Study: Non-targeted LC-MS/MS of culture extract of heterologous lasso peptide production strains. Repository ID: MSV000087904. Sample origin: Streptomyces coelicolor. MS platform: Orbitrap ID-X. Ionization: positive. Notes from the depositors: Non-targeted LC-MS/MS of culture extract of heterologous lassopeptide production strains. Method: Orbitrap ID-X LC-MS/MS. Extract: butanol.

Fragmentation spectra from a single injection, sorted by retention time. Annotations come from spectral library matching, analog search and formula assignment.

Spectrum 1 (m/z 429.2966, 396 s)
{84.081, 86} C5H10N+; {112.075, 2}; {126.091, 100} C7H12NO+; {129.102, 10} C6H13N2O+; {189.123, 4} C8H17N2O3+; {287.161, 2}
{352.249, 6} C20H34NO4+; {411.286, 8} C22H39N2O5+; {429.297, 26} C22H41N2O6+ precursor
What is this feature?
C22H41N2O6+; most likely C22H40N2O6 as [M+H]+. No structure assigned. Likely class: Carboxylic acids and derivatives.

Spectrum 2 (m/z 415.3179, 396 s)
{84.081, 100} C5H10N+; {112.076, 2}; {129.102, 5} C6H13N2O+; {130.086, 14} C6H12NO2+; {228.124, 6} C11H18NO4+; {380.280, 8} C22H38NO4+
{398.291, 13} C22H40NO5+; {415.317, 12} C22H43N2O5+ precursor
Annotation?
C22H43N2O5+; most likely C22H42N2O5 as [M+H]+. No structure assigned. Likely class: Carboxylic acids and derivatives.

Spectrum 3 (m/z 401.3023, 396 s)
{67.054, 2}; {69.070, 3}; {84.081, 100} C5H10N+; {86.096, 2}; {100.039, 4}; {102.091, 7} C5H12NO+
{129.102, 4} C6H13N2O+; {130.086, 12} C6H12NO2+; {138.092, 2}; {165.103, 3}; {201.124, 11} C9H17N2O3+; {228.124, 4} C11H18NO4+
{366.266, 5}; {384.278, 9}; {401.303, 8} C21H41N2O5+ precursor
What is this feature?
C21H41N2O5+; most likely C21H40N2O5 as [M+H]+. No structure assigned. Likely class: Carboxylic acids and derivatives.
Possible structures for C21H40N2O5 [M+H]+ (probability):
  NCCCCC(NC(=O)CCCCCCCCCCCCCC(=O)O)C(=O)O (in silico): 0.13
  CCCCCCCCCCCC(=O)OCCC(=O)NC(CCCCN)C(=O)O (in silico): 0.03
  none of these: 0.84

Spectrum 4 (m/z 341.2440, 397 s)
{67.054, 6} C5H7+; {69.070, 2}; {70.065, 3}; {81.070, 6} C6H9+; {84.044, 4}; {84.081, 100} C5H10N+
{85.065, 5} C5H9O+; {86.096, 3}; {93.070, 3}; {95.085, 3}; {100.040, 4} C4H6NO2+; {102.091, 11} C5H12NO+
{107.086, 3}; {123.117, 4} C9H15+; {129.103, 5} C6H13N2O+; {130.086, 7} C6H12NO2+; {138.091, 3}; {154.122, 3}
{154.963, 2}; {165.102, 3}; {201.124, 12} C9H17N2O3+; {204.042, 2}; {221.165, 2}; {242.213, 3}
{324.219, 13}; {341.244, 4} C18H33N2O4+ precursor
What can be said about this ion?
Composition C18H33N2O4+; not identified further.

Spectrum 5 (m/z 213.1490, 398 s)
{55.054, 95} C4H7+; {57.034, 9} C3H5O+; {57.070, 23} C4H9+; {67.054, 92} C5H7+; {69.070, 40} C5H9+; {71.049, 8} C4H7O+
{73.065, 8} C4H9O+; {79.054, 35} C6H7+; {81.070, 100} C6H9+; {83.049, 11} C5H7O+; {83.086, 9} C6H11+; {91.054, 15} C7H7+
{93.070, 46} C7H9+; {95.049, 8} C6H7O+; {95.086, 95} C7H11+; {97.065, 12} C6H9O+; {97.101, 15} C7H13+; {99.044, 9} C5H7O2+
{105.070, 13} C8H9+; {107.086, 27} C8H11+; {109.101, 17} C8H13+; {119.086, 8} C9H11+; {121.101, 16} C9H13+; {133.101, 15} C10H13+
{141.091, 15} C8H13O2+; {155.107, 10} C9H15O2+; {157.086, 8} C8H13O3+; {195.138, 31} C12H19O2+
Identity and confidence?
Composition C12H21O3+; not identified further.

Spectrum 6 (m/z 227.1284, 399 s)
{53.039, 12} C4H5+; {55.018, 80} C3H3O+; {55.055, 100} C4H7+; {67.055, 34} C5H7+; {69.034, 30} C4H5O+; {69.070, 100} C5H9+
{71.050, 19} C4H7O+; {79.055, 32} C6H7+; {81.070, 53} C6H9+; {83.086, 33} C6H11+; {91.055, 15} C7H7+; {93.071, 63} C7H9+
{95.086, 37} C7H11+; {97.029, 25} C5H5O2+; {97.066, 17} C6H9O+; {99.045, 29} C5H7O2+; {105.071, 19} C8H9+; {107.086, 22} C8H11+
{109.066, 16} C7H9O+; {111.081, 99} C7H11O+; {117.055, 17} C5H9O3+; {119.086, 13} C9H11+; {121.102, 18} C9H13+; {141.056, 19}
{143.035, 68}; {153.056, 36}; {171.067, 14}; {227.130, 17} C12H19O4+ precursor
Best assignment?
C12H19O4+; most likely C12H18O4 as [M+H]+. No structure assigned.

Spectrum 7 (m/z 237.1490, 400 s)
{55.054, 43} C4H7+; {67.054, 25} C5H7+; {71.049, 11} C4H7O+; {79.054, 32} C6H7+; {81.070, 69} C6H9+; {83.049, 77} C5H7O+
{91.054, 17} C7H7+; {93.070, 76} C7H9+; {95.086, 18} C7H11+; {97.065, 14} C6H9O+; {99.044, 21} C5H7O2+; {105.070, 21} C8H9+
{107.086, 11} C8H11+; {109.065, 13} C7H9O+; {109.101, 12} C8H13+; {119.086, 16} C9H11+; {121.101, 100} C9H13+; {123.117, 39} C9H15+
{127.039, 12} C6H7O3+; {131.086, 8} C10H11+; {133.101, 8} C10H13+; {139.112, 54} C9H15O+; {145.101, 9} C11H13+; {153.055, 32} C8H9O3+
{173.133, 9} C13H17+; {175.112, 39} C12H15O+; {201.128, 8} C14H17O+; {219.139, 13} C14H19O2+
Which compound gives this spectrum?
Composition C14H21O3+; not identified further.

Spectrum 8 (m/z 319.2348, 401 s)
{67.054, 3}; {72.044, 2}; {84.044, 7} C4H6NO+; {84.081, 65} C5H10N+; {85.089, 10}; {86.096, 3}
{100.039, 40} C4H6NO2+; {102.091, 100} C5H12NO+; {112.039, 7} C5H6NO2+; {119.118, 11} C5H15N2O+; {120.081, 3}; {122.097, 4} C8H12N+
{137.107, 9} C8H13N2+; {138.092, 10} C8H12NO+; {140.071, 4} C7H10NO2+; {154.086, 16} C8H12NO2+; {165.103, 14} C9H13N2O+; {168.102, 4}
{201.124, 70} C9H17N2O3+; {319.235, 4} C14H31N4O4+ precursor
What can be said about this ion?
C14H31N4O4+; most likely C14H30N4O4 as [M+H]+. No structure assigned.
Possible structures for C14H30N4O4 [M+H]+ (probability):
  NCCCCCN(O)C(=O)CCC(=O)NCCCCCNO (in silico): 0.17
  NCCCCCN(O)C(=O)CCC(=O)N(O)CCCCCN (in silico): 0.04
  none of these: 0.79

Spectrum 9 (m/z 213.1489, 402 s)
{55.054, 98} C4H7+; {57.034, 10} C3H5O+; {57.070, 22} C4H9+; {67.054, 91} C5H7+; {69.070, 45} C5H9+; {71.049, 8} C4H7O+
{79.054, 39} C6H7+; {81.070, 100} C6H9+; {83.049, 15} C5H7O+; {83.086, 10} C6H11+; {91.054, 16} C7H7+; {93.070, 53} C7H9+
{95.049, 9} C6H7O+; {95.086, 97} C7H11+; {97.065, 18} C6H9O+; {97.101, 15} C7H13+; {105.070, 12} C8H9+; {107.086, 31} C8H11+
{109.101, 19} C8H13+; {119.086, 8} C9H11+; {121.101, 17} C9H13+; {123.081, 8} C8H11O+; {133.101, 15} C10H13+; {141.091, 15} C8H13O2+
{155.107, 10} C9H15O2+; {157.086, 8} C8H13O3+; {195.139, 29} C12H19O2+; {213.150, 8} C12H21O3+ precursor
What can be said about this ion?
Composition C12H21O3+; not identified further.

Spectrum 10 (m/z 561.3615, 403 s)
{84.081, 27} C5H10N+; {86.097, 5} C5H12N+ from *CCCCCN; {100.039, 6} C4H6NO2+; {102.091, 12} C5H12NO+; {144.102, 9} C7H14NO2+ from *CCCCCN(O)C(C)=O; {154.087, 5} C8H12NO2+
{165.103, 9} C9H13N2O+; {183.113, 6} C9H15N2O2+; {201.124, 100} C9H17N2O3+; {206.224, 4}; {215.147, 4}; {239.837, 4}
{243.135, 71}; {247.275, 4}; {319.235, 25} C14H31N4O4+ from *N(O)CCCCCNC(=O)CCC(=O)N(O)CCCCCN; {361.246, 5}; {377.243, 4}; {401.243, 9} C23H33N2O4+
{407.177, 4}; {411.705, 4}; {415.149, 4}; {443.251, 5} C20H35N4O7+; {561.363, 17} C25H49N6O8+ precursor
What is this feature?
Neutral formula C25H48N6O8 ([M+H]+); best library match deferoxamine, SMILES CC(=O)N(O)CCCCCNC(=O)CCC(=O)N(O)CCCCCNC(=O)CCC(=O)N(O)CCCCCN. No standard was run, so an isomer is possible.

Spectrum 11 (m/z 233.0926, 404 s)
{84.081, 2}; {131.061, 2} C8H7N2+; {159.056, 11} C9H7N2O+; {187.051, 29} C10H7N2O2+; {205.061, 49} C10H9N2O3+; {215.082, 4} C12H11N2O2+
{233.093, 100} C12H13N2O3+ precursor
What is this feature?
[M+H]+, C12H12N2O3, CCn1cc(C(=O)O)c(=O)c2ccc(C)nc21, nalidixic acid [level 2] Stereochemistry is not determined.

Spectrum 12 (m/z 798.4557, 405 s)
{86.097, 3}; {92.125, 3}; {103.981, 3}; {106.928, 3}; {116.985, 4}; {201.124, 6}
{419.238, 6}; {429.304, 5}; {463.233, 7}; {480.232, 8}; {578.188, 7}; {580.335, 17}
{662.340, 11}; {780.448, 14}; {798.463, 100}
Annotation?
Unassigned.

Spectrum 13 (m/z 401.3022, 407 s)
{67.054, 2}; {69.070, 2}; {84.081, 100} C5H10N+; {86.096, 3}; {100.039, 3}; {102.091, 5} C5H12NO+
{129.102, 4} C6H13N2O+; {130.086, 12} C6H12NO2+; {154.087, 2}; {165.102, 2}; {201.124, 10} C9H17N2O3+; {228.124, 4}
{366.267, 6}; {384.277, 10}; {401.304, 8} C21H41N2O5+ precursor
What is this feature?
C21H41N2O5+; most likely C21H40N2O5 as [M+H]+. No structure assigned. Likely class: Carboxylic acids and derivatives.
Possible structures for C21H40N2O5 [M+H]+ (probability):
  NCCCCC(NC(=O)CCCCCCCCCCCCCC(=O)O)C(=O)O (in silico): 0.13
  CCCCCCCCCCCC(=O)OCCC(=O)NC(CCCCN)C(=O)O (in silico): 0.03
  none of these: 0.84

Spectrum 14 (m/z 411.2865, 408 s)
{67.054, 3}; {69.070, 3}; {70.065, 2}; {81.070, 4}; {84.081, 32} C5H10N+; {85.064, 3}
{95.085, 7} C7H11+; {100.039, 17} C4H6NO2+; {102.091, 28} C5H12NO+; {109.101, 5} C8H13+; {112.039, 3}; {137.107, 4}
{138.091, 4} C8H12NO+; {154.086, 11} C8H12NO2+; {165.102, 14} C9H13N2O+; {168.102, 3}; {175.148, 4} C13H19+; {183.113, 5} C9H15N2O2+
{201.124, 100} C9H17N2O3+
Best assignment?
Composition C22H39N2O5+; not identified further. Another ion of the same compound would help confirm this.

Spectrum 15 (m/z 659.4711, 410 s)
{84.081, 22} C5H10N+; {100.039, 5} C4H6NO2+; {102.091, 11} C5H12NO+; {138.091, 2}; {154.086, 6} C8H12NO2+; {165.102, 8} C9H13N2O+
{183.113, 6} C9H15N2O2+; {201.123, 100} C9H17N2O3+; {242.212, 5} C14H28NO2+; {283.130, 2}; {319.234, 28} C14H31N4O4+; {341.244, 25}
{401.240, 14} C18H33N4O6+; {459.355, 2}; {541.360, 4}; {659.470, 20} C32H63N6O8+ precursor
Annotation?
C32H63N6O8+; most likely C32H62N6O8 as [M+H]+. No structure assigned. Likely class: Fatty Acyls.
Possible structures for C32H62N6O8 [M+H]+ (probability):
  CCC(C)CCCCC(=O)N(O)CCCCCNC(=O)CCC(=O)N(O)CCCCCNC(=O)CCC(=O)N(O)CCCCCN: 0.30
  CC(C)CCCCCC(=O)N(O)CCCCCNC(=O)CCC(=O)N(O)CCCCCNC(=O)CCC(=O)N(O)CCCCCN (in silico): 0.03
  none of these: 0.67

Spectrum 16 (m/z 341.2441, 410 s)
{67.054, 9} C5H7+; {69.070, 9} C5H9+; {70.065, 3}; {71.085, 9} C5H11+; {81.070, 14} C6H9+; {84.044, 6} C4H6NO+
{84.081, 100} C5H10N+; {85.088, 3}; {86.096, 3}; {95.085, 3}; {100.039, 35} C4H6NO2+; {102.091, 61} C5H12NO+
{112.039, 7} C5H6NO2+; {122.096, 4} C8H12N+; {123.117, 9} C9H15+; {130.086, 4}; {137.107, 9} C8H13N2+; {138.091, 10} C8H12NO+
{140.071, 4}; {154.086, 13} C8H12NO2+; {165.102, 16} C9H13N2O+; {168.102, 3}; {174.149, 3}; {183.113, 3}
{201.123, 91} C9H17N2O3+; {242.212, 17} C14H28NO2+; {324.217, 7} C18H30NO4+; {341.244, 4} C18H33N2O4+ precursor
Best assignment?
Composition C18H33N2O4+; not identified further.

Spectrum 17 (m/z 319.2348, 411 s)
{67.054, 3}; {84.044, 6} C4H6NO+; {84.081, 65} C5H10N+; {85.088, 10}; {86.096, 4}; {100.039, 42} C4H6NO2+
{102.091, 100} C5H12NO+; {112.039, 6} C5H6NO2+; {119.118, 12} C5H15N2O+; {120.081, 3}; {122.096, 3}; {137.107, 8} C8H13N2+
{138.091, 12} C8H12NO+; {140.070, 3}; {154.086, 14} C8H12NO2+; {165.102, 16} C9H13N2O+; {168.102, 3}; {201.124, 71} C9H17N2O3+
{234.094, 3}; {319.234, 4} C14H31N4O4+ precursor
Identity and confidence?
C14H31N4O4+; most likely C14H30N4O4 as [M+H]+. No structure assigned.
Possible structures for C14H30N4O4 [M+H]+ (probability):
  NCCCCCN(O)C(=O)CCC(=O)NCCCCCNO (in silico): 0.17
  NCCCCCN(O)C(=O)CCC(=O)N(O)CCCCCN (in silico): 0.04
  none of these: 0.79

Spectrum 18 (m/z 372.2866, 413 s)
{69.070, 9} C5H9+; {84.081, 13} C5H10N+; {86.096, 100} C5H12N+; {100.039, 3}; {102.091, 3}; {157.134, 22} C8H17N2O+
{165.103, 2}; {185.129, 8} C9H17N2O2+; {188.165, 43} C10H22NO2+; {201.124, 4} C9H17N2O3+; {259.202, 8} C13H27N2O3+
What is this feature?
C19H38N3O4+; most likely C19H37N3O4 as [M+H]+. No structure assigned. Likely class: Polypeptides.

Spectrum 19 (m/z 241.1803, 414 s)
{55.054, 84} C4H7+; {57.033, 10} C3H5O+; {57.070, 32} C4H9+; {67.054, 93} C5H7+; {69.070, 47} C5H9+; {71.049, 13} C4H7O+
{79.054, 38} C6H7+; {81.070, 97} C6H9+; {83.049, 16} C5H7O+; {83.085, 23} C6H11+; {91.054, 17} C7H7+; {93.070, 46} C7H9+
{95.086, 100} C7H11+; {97.065, 11} C6H9O+; {99.044, 14} C5H7O2+; {105.070, 19} C8H9+; {107.086, 42} C8H11+; {109.101, 47} C8H13+
{119.086, 13}; {121.101, 19} C9H13+; {123.080, 13} C8H11O+; {123.117, 14} C9H15+; {141.091, 18} C8H13O2+; {155.107, 12}
{167.107, 21} C10H15O2+; {171.102, 21} C9H15O3+; {185.117, 14} C10H17O3+; {223.170, 23} C14H23O2+
Identity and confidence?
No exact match. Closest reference: 12-Hydroxy lauric acid, O=C(O)CCCCCCCCCCCO ([M+H-H2O]+ 199.1693), shifted by +42.0106 (+C2H2O). (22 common, 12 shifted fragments) Ion formula C14H25O3+. The scaffold is a hypothesis.

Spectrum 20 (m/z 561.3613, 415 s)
{84.081, 19} C5H10N+; {86.096, 6} C5H12N+ from *CCCCCN; {102.091, 16} C5H12NO+; {144.102, 10} C7H14NO2+ from *CCCCCN(O)C(C)=O; {151.142, 4}; {154.087, 9} C8H12NO2+
{164.971, 4}; {165.103, 8} C9H13N2O+; {183.113, 5} C9H15N2O2+; {201.124, 100} C9H17N2O3+; {216.018, 4}; {243.135, 69}
{243.159, 6} C13H23O4+; {308.678, 4}; {319.235, 28}; {353.365, 4}; {361.245, 11} C16H33N4O5+; {401.240, 7} C18H33N4O6+
{561.365, 22} C25H49N6O8+ precursor
What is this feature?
deferoxamine, C25H48N6O8, [M+H]+, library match (level 2). SMILES CC(=O)N(O)CCCCCNC(=O)CCC(=O)N(O)CCCCCNC(=O)CCC(=O)N(O)CCCCCN

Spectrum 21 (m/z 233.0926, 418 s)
{84.080, 2}; {101.945, 1}; {131.060, 2} C8H7N2+; {159.055, 11} C9H7N2O+; {187.050, 26} C10H7N2O2+; {205.061, 46} C10H9N2O3+
{215.082, 3} C12H11N2O2+; {233.092, 100} C12H13N2O3+ precursor
Identity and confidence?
[M+H]+, C12H12N2O3, c12nc(C)ccc1c(=O)c(C(=O)O)cn2CC, nalidixic acid [level 2]. Class: Organoheterocyclic compounds > Diazanaphthalenes.

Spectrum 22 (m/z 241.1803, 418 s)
{55.054, 73} C4H7+; {57.070, 32} C4H9+; {67.054, 98} C5H7+; {69.070, 47} C5H9+; {71.049, 9} C4H7O+; {79.054, 30} C6H7+
{81.070, 91} C6H9+; {83.049, 11} C5H7O+; {83.085, 21} C6H11+; {91.054, 13} C7H7+; {93.070, 45} C7H9+; {95.085, 100} C7H11+
{99.044, 14} C5H7O2+; {105.070, 17} C8H9+; {107.085, 37} C8H11+; {109.101, 46} C8H13+; {119.086, 15}; {121.101, 20} C9H13+
{123.080, 12} C8H11O+; {123.117, 9} C9H15+; {127.075, 10} C7H11O2+; {141.091, 21} C8H13O2+; {155.107, 13}; {157.086, 10} C8H13O3+
{167.107, 24} C10H15O2+; {171.102, 25} C9H15O3+; {185.117, 14} C10H17O3+; {223.170, 26} C14H23O2+
Identity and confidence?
Level 3: related to the [M+H-H2O]+ ion of 12-Hydroxy lauric acid, O=C(O)CCCCCCCCCCCO, with +C2H2O (+42.0106 Da). (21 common, 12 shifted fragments) That gives C14H25O3+. Treat the relationship as a lead only.
